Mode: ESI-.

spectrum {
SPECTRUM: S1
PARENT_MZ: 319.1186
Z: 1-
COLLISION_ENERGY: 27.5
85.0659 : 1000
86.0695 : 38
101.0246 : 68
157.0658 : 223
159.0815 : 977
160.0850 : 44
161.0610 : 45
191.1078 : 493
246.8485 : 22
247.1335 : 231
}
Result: Ion C17H19O6-, likely [M-H]- of C17H20O6; structure open.
Peak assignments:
  85.0659 = C5H9O-
  101.0246 = C4H5O3-
  157.0658 = C11H9O-
  159.0815 = C11H11O-
  161.0610 = C10H9O2-
  191.1078 = C12H15O2-
  247.1335 = C15H19O3-

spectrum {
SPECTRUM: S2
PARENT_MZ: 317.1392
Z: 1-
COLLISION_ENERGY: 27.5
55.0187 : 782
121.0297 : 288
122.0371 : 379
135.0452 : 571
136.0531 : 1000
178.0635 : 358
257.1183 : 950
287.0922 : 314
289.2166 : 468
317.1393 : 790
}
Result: The ion is C18H21O5-.
Peak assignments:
  55.0187 = C3H3O-
  121.0297 = C7H5O2-
  122.0371 = C7H6O2-•
  135.0452 = C8H7O2-
  136.0531 = C8H8O2-•
  178.0635 = C10H10O3-•
  257.1183 = C16H17O3-
  287.0922 = C16H15O5-
  317.1393 = C18H21O5- (precursor)

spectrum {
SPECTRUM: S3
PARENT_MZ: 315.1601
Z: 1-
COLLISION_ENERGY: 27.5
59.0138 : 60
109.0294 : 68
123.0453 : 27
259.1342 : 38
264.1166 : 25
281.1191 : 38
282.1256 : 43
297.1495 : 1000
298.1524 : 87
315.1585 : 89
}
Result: Ion C19H23O4-, likely [M-H]- of C19H24O4; structure open.
Possible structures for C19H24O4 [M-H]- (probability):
  CC12CCC(=O)C=C1C(=O)CC1C2CCC2(C)C(=O)CCC12O 0.07
  CC12CCC3C(CC(=O)C4=CC(=O)CC(O)C43C)C1CCC2=O 0.06
  none of these 0.87
Peak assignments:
  59.0138 = C2H3O2-
  109.0294 = C6H5O2-
  297.1495 = C19H21O3-
  315.1585 = C19H23O4- (precursor)

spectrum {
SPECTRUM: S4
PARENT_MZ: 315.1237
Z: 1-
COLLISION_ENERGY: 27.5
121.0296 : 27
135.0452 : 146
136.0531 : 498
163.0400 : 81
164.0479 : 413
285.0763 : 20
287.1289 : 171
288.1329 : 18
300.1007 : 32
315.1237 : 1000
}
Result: Ion C18H19O5-, likely [M-H]- of C18H20O5; structure open.
Possible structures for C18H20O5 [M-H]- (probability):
  COc1cc(C)c(Cc2cc(C)c(O)c(O)c2C=O)c(OC)c1 0.11
  COc1ccc(CCc2c(C)c(O)cc(O)c2C=O)c(OC)c1 (in silico) 0.04
  none of these 0.85
Peak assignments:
  121.0296 = C7H5O2-
  135.0452 = C8H7O2-
  136.0531 = C8H8O2-•
  163.0400 = C9H7O3-
  164.0479 = C9H8O3-•
  285.0763 = C16H13O5-
  287.1289 = C17H19O4-
  315.1237 = C18H19O5- (precursor)

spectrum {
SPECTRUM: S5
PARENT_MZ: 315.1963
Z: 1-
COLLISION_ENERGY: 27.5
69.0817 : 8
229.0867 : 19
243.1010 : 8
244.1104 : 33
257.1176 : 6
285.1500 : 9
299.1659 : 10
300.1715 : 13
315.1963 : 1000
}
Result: The ion is C20H27O3-. Class: Prenol lipids.
Peak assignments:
  229.0867 = C14H13O3-
  244.1104 = C15H16O3-•
  257.1176 = C16H17O3-
  285.1500 = C18H21O3-
  299.1659 = C19H23O3-
  315.1963 = C20H27O3- (precursor)

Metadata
Source given for the study: Stemona japonica
Mass spectrometer: Q Exactive
Project: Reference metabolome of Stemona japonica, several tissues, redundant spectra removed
